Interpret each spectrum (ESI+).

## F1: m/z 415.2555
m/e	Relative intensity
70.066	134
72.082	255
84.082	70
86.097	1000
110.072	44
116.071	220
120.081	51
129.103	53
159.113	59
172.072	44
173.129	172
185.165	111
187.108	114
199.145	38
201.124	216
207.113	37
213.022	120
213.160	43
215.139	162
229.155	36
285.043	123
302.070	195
Likely formula C19H34N4O6 ([M+H]+, ion C19H35N4O6+). (p = 0.96). Retention 9.0 min.
Peak formulas, by exact mass: 215.139: C10H19N2O3+; 213.160: C11H21N2O2+; 201.124: C9H17N2O3+; 187.108: C8H15N2O3+; 185.165: C10H21N2O+; 173.129: C8H17N2O2+; 172.072: C6H10N3O3+; 159.113: C7H15N2O2+; 129.103: C6H13N2O+; 120.081: C8H10N+; 116.071: C5H10NO2+; 110.072: C5H8N3+; 86.097: C5H12N+; 84.082: C5H10N+; 72.082: C4H10N+; 70.066: C4H8N+

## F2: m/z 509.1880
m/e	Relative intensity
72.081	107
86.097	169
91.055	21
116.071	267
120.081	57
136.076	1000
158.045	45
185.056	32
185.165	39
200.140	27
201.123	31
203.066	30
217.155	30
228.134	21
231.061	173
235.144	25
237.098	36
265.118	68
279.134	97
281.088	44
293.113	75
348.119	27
Likely formula C22H28N4O10 ([M+H]+, ion C22H29N4O10+). (p = 0.95). Retention 9.0 min.
Possible structures for C22H28N4O10 [M+H]+ (probability): NC(CC(=O)O)C(=O)NC(CC(=O)O)C(=O)NC(Cc1ccc(O)cc1)C(=O)N1CCCC1C(=O)O (in silico), p=0.22; something else, p=0.78
Peak formulas, by exact mass: 293.113: C14H17N2O5+; 279.134: C14H19N2O4+; 265.118: C13H17N2O4+; 231.061: C8H11N2O6+; 158.045: C6H8NO4+; 136.076: C8H10NO+; 120.081: C8H10N+; 116.071: C5H10NO2+; 86.097: C5H12N+; 72.081: C4H10N+

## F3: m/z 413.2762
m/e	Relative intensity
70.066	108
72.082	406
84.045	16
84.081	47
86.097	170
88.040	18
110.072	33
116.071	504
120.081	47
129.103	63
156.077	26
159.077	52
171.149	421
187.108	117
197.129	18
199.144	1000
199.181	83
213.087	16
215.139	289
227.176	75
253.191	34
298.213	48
Likely formula C20H36N4O5 ([M+H]+, ion C20H37N4O5+). (p = 0.98). Retention 8.9 min.
Peak formulas, by exact mass: 298.213: C15H28N3O3+; 227.176: C12H23N2O2+; 215.139: C10H19N2O3+; 199.181: C11H23N2O+; 199.144: C10H19N2O2+; 187.108: C8H15N2O3+; 171.149: C9H19N2O+; 159.077: C6H11N2O3+; 129.103: C6H13N2O+; 120.081: C8H10N+; 116.071: C5H10NO2+; 86.097: C5H12N+; 84.081: C5H10N+; 72.082: C4H10N+; 70.066: C4H8N+

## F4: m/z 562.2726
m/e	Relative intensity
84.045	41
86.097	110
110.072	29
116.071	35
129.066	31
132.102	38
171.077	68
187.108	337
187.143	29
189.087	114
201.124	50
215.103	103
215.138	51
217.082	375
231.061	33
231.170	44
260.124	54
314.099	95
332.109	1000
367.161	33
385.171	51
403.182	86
Likely formula C23H39N5O11 ([M+H]+, ion C23H40N5O11+). (p = 0.97). Retention 9.0 min.
Peak formulas, by exact mass: 403.182: C16H27N4O8+; 385.171: C15H29O11+; 332.109: C12H18N3O8+; 314.099: C12H16N3O7+; 260.124: C10H18N3O5+; 215.103: C9H15N2O4+; 201.124: C9H17N2O3+; 189.087: C7H13N2O4+; 187.108: C8H15N2O3+; 171.077: C7H11N2O3+; 86.097: C5H12N+; 84.045: C4H6NO+

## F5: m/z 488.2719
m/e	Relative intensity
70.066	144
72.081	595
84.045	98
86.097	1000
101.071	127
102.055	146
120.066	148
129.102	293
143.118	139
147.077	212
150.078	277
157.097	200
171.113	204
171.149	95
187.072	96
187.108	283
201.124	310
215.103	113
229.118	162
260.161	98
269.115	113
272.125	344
Likely formula C21H37N5O8 ([M+H]+, ion C21H38N5O8+). (p = 0.91). Retention 8.9 min.
Peak formulas, by exact mass: 272.125: C11H18N3O5+; 269.115: C12H17N2O5+; 260.161: C11H22N3O4+; 229.118: C8H15N5O3+•; 215.103: C9H15N2O4+; 201.124: C9H17N2O3+; 187.108: C8H15N2O3+; 187.072: C7H11N2O4+; 171.149: C9H19N2O+; 171.113: C8H15N2O2+; 157.097: C7H13N2O2+; 147.077: C5H11N2O3+; 143.118: C7H15N2O+; 129.102: C6H13N2O+; 120.066: C4H10NO3+; 102.055: C4H8NO2+; 101.071: C4H9N2O+; 86.097: C5H12N+; 84.045: C4H6NO+; 72.081: C4H10N+; 70.066: C4H8N+

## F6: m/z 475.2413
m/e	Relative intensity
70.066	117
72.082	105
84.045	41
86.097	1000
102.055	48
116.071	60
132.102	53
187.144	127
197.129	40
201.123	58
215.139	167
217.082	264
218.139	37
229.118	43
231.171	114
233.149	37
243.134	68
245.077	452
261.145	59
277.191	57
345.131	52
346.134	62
Likely formula C20H34N4O9 ([M+H]+, ion C20H35N4O9+). (p = 0.97). Retention 9.0 min.
Peak formulas, by exact mass: 345.131: C14H21N2O8+; 277.191: C16H25N2O2+; 261.145: C11H21N2O5+; 245.077: C9H13N2O6+; 243.134: C11H19N2O4+; 231.171: C11H23N2O3+; 229.118: C10H17N2O4+; 217.082: C8H13N2O5+; 215.139: C10H19N2O3+; 201.123: C9H17N2O3+; 187.144: C9H19N2O2+; 132.102: C6H14NO2+; 116.071: C5H10NO2+; 102.055: C4H8NO2+; 86.097: C5H12N+; 84.045: C4H6NO+; 72.082: C4H10N+; 70.066: C4H8N+

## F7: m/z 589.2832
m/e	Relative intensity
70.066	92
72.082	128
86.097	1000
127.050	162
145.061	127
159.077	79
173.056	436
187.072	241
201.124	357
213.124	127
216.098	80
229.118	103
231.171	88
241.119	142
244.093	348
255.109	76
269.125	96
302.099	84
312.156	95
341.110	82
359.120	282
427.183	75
Likely formula C24H40N6O11 ([M+H]+, ion C24H41N6O11+). (p = 0.96). Retention 8.9 min.
Peak formulas, by exact mass: 359.120: C13H19N4O8+; 312.156: C14H22N3O5+; 244.093: C9H14N3O5+; 241.119: C11H17N2O4+; 231.171: C11H23N2O3+; 229.118: C10H17N2O4+; 216.098: C8H14N3O4+; 213.124: C10H17N2O3+; 201.124: C9H17N2O3+; 187.072: C7H11N2O4+; 173.056: C6H9N2O4+; 159.077: C6H11N2O3+; 145.061: C5H9N2O3+; 127.050: C5H7N2O2+; 86.097: C5H12N+; 72.082: C4H10N+; 70.066: C4H8N+

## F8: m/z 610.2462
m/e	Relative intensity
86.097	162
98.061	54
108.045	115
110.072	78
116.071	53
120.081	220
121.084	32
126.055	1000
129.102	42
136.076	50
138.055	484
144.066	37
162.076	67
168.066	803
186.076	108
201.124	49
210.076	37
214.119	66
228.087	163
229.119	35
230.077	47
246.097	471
Level 3: C24H39N3O15 | [M+H]+ | (DAG)(NAM)-A or isomer | CC(=O)NC1C(OC2C(CO)OC(O)C(NC(C)=O)C2OC(C)C(=O)NC(C)C(=O)O)OC(COC(C)=O)C(O)C1O. Retention 9.0 min.
Peak formulas, by exact mass: 246.097: C10H16NO6+; 228.087: C10H14NO5+; 186.076: C8H12NO4+; 168.066: C8H10NO3+; 144.066: C6H10NO3+; 138.055: C7H8NO2+; 126.055: C6H8NO2+; 108.045: C6H6NO+; 86.097: C5H12N+

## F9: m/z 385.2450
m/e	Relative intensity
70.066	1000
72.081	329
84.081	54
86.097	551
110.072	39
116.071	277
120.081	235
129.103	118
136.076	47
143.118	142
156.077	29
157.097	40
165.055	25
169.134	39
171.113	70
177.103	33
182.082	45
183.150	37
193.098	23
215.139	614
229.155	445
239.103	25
Likely formula C18H32N4O5 ([M+H]+, ion C18H33N4O5+). Class: Polypeptides. (p = 0.98). Retention 9.0 min.
Peak formulas, by exact mass: 229.155: C11H21N2O3+; 215.139: C10H19N2O3+; 182.082: C9H12NO3+; 171.113: C8H15N2O2+; 157.097: C7H13N2O2+; 143.118: C7H15N2O+; 136.076: C8H10NO+; 129.103: C6H13N2O+; 120.081: C8H10N+; 116.071: C5H10NO2+; 86.097: C5H12N+; 84.081: C5H10N+; 72.081: C4H10N+; 70.066: C4H8N+

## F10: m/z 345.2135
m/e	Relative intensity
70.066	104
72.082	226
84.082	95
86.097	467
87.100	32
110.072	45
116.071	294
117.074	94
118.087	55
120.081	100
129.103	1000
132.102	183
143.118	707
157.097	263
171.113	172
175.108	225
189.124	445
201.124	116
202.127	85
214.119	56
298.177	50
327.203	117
Likely formula C15H28N4O5 ([M+H]+, ion C15H29N4O5+). Class: Polypeptides. (p = 0.94). Retention 8.8 min.
Peak formulas, by exact mass: 327.203: C15H27N4O4+; 298.177: C14H24N3O4+; 214.119: C9H16N3O3+; 201.124: C9H17N2O3+; 189.124: C8H17N2O3+; 175.108: C7H15N2O3+; 171.113: C8H15N2O2+; 157.097: C7H13N2O2+; 143.118: C7H15N2O+; 132.102: C6H14NO2+; 129.103: C6H13N2O+; 120.081: C8H10N+; 118.087: C5H12NO2+; 116.071: C5H10NO2+; 110.072: C5H8N3+; 86.097: C5H12N+; 84.082: C5H10N+; 72.082: C4H10N+; 70.066: C4H8N+

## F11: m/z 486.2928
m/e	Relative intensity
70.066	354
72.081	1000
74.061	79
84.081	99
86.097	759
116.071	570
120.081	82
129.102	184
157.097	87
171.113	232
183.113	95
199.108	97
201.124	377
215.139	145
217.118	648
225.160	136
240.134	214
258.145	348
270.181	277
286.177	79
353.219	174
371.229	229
Likely formula C22H39N5O7 ([M+H]+, ion C22H40N5O7+). (p = 0.98). Retention 8.9 min.
Peak formulas, by exact mass: 371.229: C17H31N4O5+; 353.219: C17H29N4O4+; 286.177: C13H24N3O4+; 270.181: C13H24N3O3+; 258.145: C11H20N3O4+; 240.134: C11H18N3O3+; 217.118: C9H17N2O4+; 215.139: C10H19N2O3+; 201.124: C9H17N2O3+; 199.108: C9H15N2O3+; 183.113: C9H15N2O2+; 171.113: C8H15N2O2+; 157.097: C7H13N2O2+; 129.102: C6H13N2O+; 120.081: C8H10N+; 116.071: C5H10NO2+; 86.097: C5H12N+; 84.081: C5H10N+; 74.061: C3H8NO+; 72.081: C4H10N+; 70.066: C4H8N+

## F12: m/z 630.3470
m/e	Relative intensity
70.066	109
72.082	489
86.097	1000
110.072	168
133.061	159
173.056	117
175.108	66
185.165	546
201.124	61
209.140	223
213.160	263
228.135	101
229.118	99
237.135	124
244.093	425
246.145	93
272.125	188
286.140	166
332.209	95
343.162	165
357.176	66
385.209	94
Likely formula C27H47N7O10 ([M+H]+, ion C27H48N7O10+). Class: Polypeptides. (p = 0.98). Retention 8.8 min.
Peak formulas, by exact mass: 357.176: C14H29O10+; 286.140: C12H20N3O5+; 272.125: C11H18N3O5+; 246.145: C10H20N3O4+; 244.093: C9H14N3O5+; 229.118: C10H17N2O4+; 228.135: C10H18N3O3+; 213.160: C11H21N2O2+; 201.124: C9H17N2O3+; 185.165: C10H21N2O+; 175.108: C7H15N2O3+; 173.056: C6H9N2O4+; 133.061: C4H9N2O3+; 110.072: C5H8N3+; 86.097: C5H12N+; 72.082: C4H10N+; 70.066: C4H8N+

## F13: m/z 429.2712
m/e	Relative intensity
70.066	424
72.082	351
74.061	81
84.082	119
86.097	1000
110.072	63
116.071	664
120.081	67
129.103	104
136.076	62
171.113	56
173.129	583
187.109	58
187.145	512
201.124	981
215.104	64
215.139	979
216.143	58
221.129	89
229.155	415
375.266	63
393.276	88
Composition C20H37N4O6+; not identified further. (p = 1.00). Retention 9.0 min.
Peak formulas, by exact mass: 229.155: C11H21N2O3+; 221.129: C12H17N2O2+; 215.139: C10H19N2O3+; 215.104: C9H15N2O4+; 201.124: C9H17N2O3+; 187.145: C9H19N2O2+; 187.109: C8H15N2O3+; 173.129: C8H17N2O2+; 171.113: C8H15N2O2+; 136.076: C8H10NO+; 129.103: C6H13N2O+; 120.081: C8H10N+; 116.071: C5H10NO2+; 110.072: C5H8N3+; 86.097: C5H12N+; 84.082: C5H10N+; 74.061: C3H8NO+; 72.082: C4H10N+; 70.066: C4H8N+

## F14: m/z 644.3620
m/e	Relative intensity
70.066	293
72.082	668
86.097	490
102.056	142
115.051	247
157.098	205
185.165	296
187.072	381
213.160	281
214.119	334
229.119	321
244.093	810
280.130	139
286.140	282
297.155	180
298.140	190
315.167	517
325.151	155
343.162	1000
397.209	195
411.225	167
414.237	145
Likely formula C28H49N7O10 ([M+H]+, ion C28H50N7O10+). (p = 0.96). Retention 8.9 min.
Peak formulas, by exact mass: 298.140: C13H20N3O5+; 297.155: C12H25O8+; 286.140: C12H20N3O5+; 280.130: C13H18N3O4+; 244.093: C9H14N3O5+; 229.119: C10H17N2O4+; 214.119: C9H16N3O3+; 213.160: C11H21N2O2+; 187.072: C7H11N2O4+; 185.165: C10H21N2O+; 157.098: C7H13N2O2+; 115.051: C4H7N2O2+; 102.056: C4H8NO2+; 86.097: C5H12N+; 72.082: C4H10N+; 70.066: C4H8N+

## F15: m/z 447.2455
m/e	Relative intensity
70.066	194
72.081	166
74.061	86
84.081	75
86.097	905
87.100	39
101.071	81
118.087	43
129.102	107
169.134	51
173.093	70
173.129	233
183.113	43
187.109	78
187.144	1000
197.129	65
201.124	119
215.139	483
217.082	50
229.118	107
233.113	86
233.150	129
Likely formula C19H34N4O8 ([M+H]+, ion C19H35N4O8+). (p = 0.99). Retention 8.9 min.
Peak formulas, by exact mass: 233.150: C10H21N2O4+; 233.113: C9H17N2O5+; 229.118: C10H17N2O4+; 217.082: C8H13N2O5+; 215.139: C10H19N2O3+; 201.124: C9H17N2O3+; 197.129: C10H17N2O2+; 187.144: C9H19N2O2+; 187.109: C8H15N2O3+; 183.113: C9H15N2O2+; 173.129: C8H17N2O2+; 173.093: C7H13N2O3+; 169.134: C9H17N2O+; 129.102: C6H13N2O+; 118.087: C5H12NO2+; 101.071: C4H9N2O+; 86.097: C5H12N+; 84.081: C5H10N+; 74.061: C3H8NO+; 72.081: C4H10N+; 70.066: C4H8N+

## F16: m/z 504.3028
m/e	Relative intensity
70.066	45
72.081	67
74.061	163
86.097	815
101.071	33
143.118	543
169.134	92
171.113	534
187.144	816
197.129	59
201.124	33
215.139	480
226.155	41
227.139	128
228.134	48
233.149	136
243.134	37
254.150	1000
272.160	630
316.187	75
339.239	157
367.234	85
Likely formula C22H41N5O8 ([M+H]+, ion C22H42N5O8+). (p = 0.98). Retention 9.0 min.
Peak formulas, by exact mass: 316.187: C14H26N3O5+; 272.160: C12H22N3O4+; 254.150: C12H20N3O3+; 228.134: C10H18N3O3+; 226.155: C11H20N3O2+; 197.129: C10H17N2O2+; 187.144: C9H19N2O2+; 171.113: C8H15N2O2+; 169.134: C9H17N2O+; 143.118: C7H15N2O+; 86.097: C5H12N+; 74.061: C3H8NO+; 72.081: C4H10N+; 70.066: C4H8N+

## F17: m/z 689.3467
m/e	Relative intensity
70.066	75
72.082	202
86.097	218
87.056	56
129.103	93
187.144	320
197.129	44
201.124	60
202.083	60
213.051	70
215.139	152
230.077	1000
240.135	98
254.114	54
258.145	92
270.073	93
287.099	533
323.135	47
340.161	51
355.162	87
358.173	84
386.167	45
Likely formula C28H48N8O12 ([M+H]+, ion C28H49N8O12+). (p = 0.97). Retention 8.9 min.
Peak formulas, by exact mass: 340.161: C13H26NO9+; 270.073: C10H12N3O6+; 258.145: C11H20N3O4+; 240.135: C11H18N3O3+; 215.139: C10H19N2O3+; 213.051: C8H9N2O5+; 202.083: C7H12N3O4+; 201.124: C9H17N2O3+; 197.129: C10H17N2O2+; 187.144: C9H19N2O2+; 129.103: C6H13N2O+; 87.056: C3H7N2O+; 86.097: C5H12N+; 72.082: C4H10N+; 70.066: C4H8N+

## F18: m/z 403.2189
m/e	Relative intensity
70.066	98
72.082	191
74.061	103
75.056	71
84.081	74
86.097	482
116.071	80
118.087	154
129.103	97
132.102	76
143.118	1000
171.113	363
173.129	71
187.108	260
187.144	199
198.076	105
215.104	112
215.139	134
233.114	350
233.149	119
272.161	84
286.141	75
Likely formula C17H30N4O7 ([M+H]+, ion C17H31N4O7+). (p = 0.98). Retention 8.8 min.
Peak formulas, by exact mass: 286.141: C12H20N3O5+; 272.161: C12H22N3O4+; 233.114: C9H17N2O5+; 215.139: C10H19N2O3+; 215.104: C9H15N2O4+; 198.076: C9H12NO4+; 187.144: C9H19N2O2+; 187.108: C8H15N2O3+; 173.129: C8H17N2O2+; 171.113: C8H15N2O2+; 143.118: C7H15N2O+; 132.102: C6H14NO2+; 129.103: C6H13N2O+; 118.087: C5H12NO2+; 116.071: C5H10NO2+; 86.097: C5H12N+; 84.081: C5H10N+; 75.056: C2H7N2O+; 74.061: C3H8NO+; 72.082: C4H10N+; 70.066: C4H8N+

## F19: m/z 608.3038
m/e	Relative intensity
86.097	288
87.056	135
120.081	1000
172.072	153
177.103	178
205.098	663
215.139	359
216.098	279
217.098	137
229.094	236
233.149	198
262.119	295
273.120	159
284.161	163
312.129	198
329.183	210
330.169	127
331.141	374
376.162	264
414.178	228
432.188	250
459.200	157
Likely formula C27H41N7O9 ([M+H]+, ion C27H42N7O9+). Class: Polypeptides. (p = 0.98). Retention 9.0 min.
Peak formulas, by exact mass: 459.200: C21H27N6O6+; 432.188: C20H26N5O6+; 312.129: C7H18N7O7+; 284.161: C13H22N3O4+; 262.119: C13H16N3O3+; 217.098: C12H13N2O2+; 216.098: C8H14N3O4+; 215.139: C10H19N2O3+; 205.098: C11H13N2O2+; 177.103: C10H13N2O+; 172.072: C6H10N3O3+; 120.081: C8H10N+; 87.056: C3H7N2O+; 86.097: C5H12N+

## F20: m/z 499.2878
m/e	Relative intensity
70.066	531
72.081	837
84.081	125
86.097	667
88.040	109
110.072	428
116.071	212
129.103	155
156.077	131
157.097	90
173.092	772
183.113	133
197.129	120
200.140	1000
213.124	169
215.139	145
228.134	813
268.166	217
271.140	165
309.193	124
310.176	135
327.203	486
Likely formula C22H38N6O7 ([M+H]+, ion C22H39N6O7+). (p = 0.96). Retention 8.9 min.
Peak formulas, by exact mass: 327.203: C15H27N4O4+; 271.140: C11H19N4O4+; 268.166: C13H22N3O3+; 228.134: C10H18N3O3+; 215.139: C10H19N2O3+; 213.124: C10H17N2O3+; 200.140: C9H18N3O2+; 197.129: C10H17N2O2+; 183.113: C9H15N2O2+; 173.092: C7H13N2O3+; 157.097: C7H13N2O2+; 156.077: C6H10N3O2+; 129.103: C6H13N2O+; 116.071: C5H10NO2+; 110.072: C5H8N3+; 88.040: C3H6NO2+; 86.097: C5H12N+; 84.081: C5H10N+; 72.081: C4H10N+; 70.066: C4H8N+

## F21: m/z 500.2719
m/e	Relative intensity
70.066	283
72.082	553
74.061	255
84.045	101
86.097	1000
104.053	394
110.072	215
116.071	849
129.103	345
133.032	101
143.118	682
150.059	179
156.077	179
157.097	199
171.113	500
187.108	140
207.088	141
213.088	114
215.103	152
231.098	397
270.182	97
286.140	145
Likely formula C22H37N5O8 ([M+H]+, ion C22H38N5O8+). (p = 1.00). Retention 8.8 min.
Peak formulas, by exact mass: 286.140: C12H20N3O5+; 270.182: C13H24N3O3+; 231.098: C9H15N2O5+; 215.103: C9H15N2O4+; 213.088: C9H13N2O4+; 187.108: C8H15N2O3+; 171.113: C8H15N2O2+; 157.097: C7H13N2O2+; 156.077: C6H10N3O2+; 143.118: C7H15N2O+; 129.103: C6H13N2O+; 116.071: C5H10NO2+; 110.072: C5H8N3+; 86.097: C5H12N+; 84.045: C4H6NO+; 74.061: C3H8NO+; 72.082: C4H10N+; 70.066: C4H8N+

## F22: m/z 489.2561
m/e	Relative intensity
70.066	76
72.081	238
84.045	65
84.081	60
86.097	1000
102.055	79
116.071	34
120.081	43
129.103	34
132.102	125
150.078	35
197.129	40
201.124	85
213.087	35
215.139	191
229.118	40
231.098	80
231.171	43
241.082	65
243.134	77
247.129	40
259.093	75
Composition C21H37N4O9+; not identified further. (p = 1.00). Retention 8.9 min.
Peak formulas, by exact mass: 259.093: C10H15N2O6+; 247.129: C10H19N2O5+; 243.134: C11H19N2O4+; 241.082: C10H13N2O5+; 231.171: C11H23N2O3+; 231.098: C9H15N2O5+; 229.118: C10H17N2O4+; 215.139: C10H19N2O3+; 201.124: C9H17N2O3+; 132.102: C6H14NO2+; 120.081: C8H10N+; 102.055: C4H8NO2+; 86.097: C5H12N+; 84.081: C5H10N+; 84.045: C4H6NO+; 72.081: C4H10N+; 70.066: C4H8N+

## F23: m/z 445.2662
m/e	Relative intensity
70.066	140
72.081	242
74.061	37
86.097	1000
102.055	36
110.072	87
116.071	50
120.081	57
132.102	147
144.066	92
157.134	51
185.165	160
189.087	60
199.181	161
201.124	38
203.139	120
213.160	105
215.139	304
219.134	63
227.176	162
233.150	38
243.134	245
Likely formula C20H36N4O7 ([M+H]+, ion C20H37N4O7+). (p = 0.92). Retention 9.0 min.
Peak formulas, by exact mass: 243.134: C11H19N2O4+; 227.176: C12H23N2O2+; 219.134: C9H19N2O4+; 215.139: C10H19N2O3+; 213.160: C11H21N2O2+; 203.139: C9H19N2O3+; 199.181: C11H23N2O+; 189.087: C7H13N2O4+; 185.165: C10H21N2O+; 157.134: C8H17N2O+; 144.066: C6H10NO3+; 132.102: C6H14NO2+; 120.081: C8H10N+; 116.071: C5H10NO2+; 110.072: C5H8N3+; 86.097: C5H12N+; 72.081: C4H10N+; 70.066: C4H8N+

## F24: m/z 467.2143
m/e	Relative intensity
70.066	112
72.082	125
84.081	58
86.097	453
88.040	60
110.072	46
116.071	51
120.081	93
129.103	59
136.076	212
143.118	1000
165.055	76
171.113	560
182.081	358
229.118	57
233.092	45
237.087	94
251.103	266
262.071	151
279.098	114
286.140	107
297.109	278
Likely formula C21H30N4O8 ([M+H]+, ion C21H31N4O8+). (p = 0.96). Retention 8.9 min.
Peak formulas, by exact mass: 297.109: C13H17N2O6+; 286.140: C12H20N3O5+; 279.098: C13H15N2O5+; 262.071: C13H12NO5+; 251.103: C12H15N2O4+; 237.087: C11H13N2O4+; 233.092: C12H13N2O3+; 229.118: C10H17N2O4+; 182.081: C9H12NO3+; 171.113: C8H15N2O2+; 165.055: C9H9O3+; 143.118: C7H15N2O+; 136.076: C8H10NO+; 129.103: C6H13N2O+; 120.081: C8H10N+; 116.071: C5H10NO2+; 110.072: C5H8N3+; 88.040: C3H6NO2+; 86.097: C5H12N+; 84.081: C5H10N+; 72.082: C4H10N+; 70.066: C4H8N+

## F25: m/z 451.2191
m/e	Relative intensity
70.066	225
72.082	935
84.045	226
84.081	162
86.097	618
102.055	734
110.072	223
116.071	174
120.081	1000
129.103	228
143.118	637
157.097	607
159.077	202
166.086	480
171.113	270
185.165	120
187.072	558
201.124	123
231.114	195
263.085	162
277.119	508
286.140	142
Likely formula C21H30N4O7 ([M+H]+, ion C21H31N4O7+). (p = 0.98). Retention 8.9 min.
Possible structures for C21H30N4O7 [M+H]+ (probability): CC(C)C(N)C(=O)NCC(=O)NC(CCC(=O)O)C(=O)NC(Cc1ccccc1)C(=O)O (in silico), p=0.10; something else, p=0.90
Peak formulas, by exact mass: 286.140: C12H20N3O5+; 277.119: C14H17N2O4+; 231.114: C13H15N2O2+; 201.124: C9H17N2O3+; 187.072: C7H11N2O4+; 185.165: C10H21N2O+; 171.113: C8H15N2O2+; 166.086: C9H12NO2+; 159.077: C6H11N2O3+; 157.097: C7H13N2O2+; 143.118: C7H15N2O+; 129.103: C6H13N2O+; 120.081: C8H10N+; 116.071: C5H10NO2+; 110.072: C5H8N3+; 102.055: C4H8NO2+; 86.097: C5H12N+; 84.081: C5H10N+; 84.045: C4H6NO+; 72.082: C4H10N+; 70.066: C4H8N+

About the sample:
Organism: Mus musculus
Acquired on: Q-Exactive
Study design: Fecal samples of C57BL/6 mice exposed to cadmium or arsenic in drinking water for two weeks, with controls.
Method: nanoLC Q-Exactive positive DDA
Material: feces
Strain: C57BL/6
Time: 2 weeks exposure
Medium: drinking water
Project: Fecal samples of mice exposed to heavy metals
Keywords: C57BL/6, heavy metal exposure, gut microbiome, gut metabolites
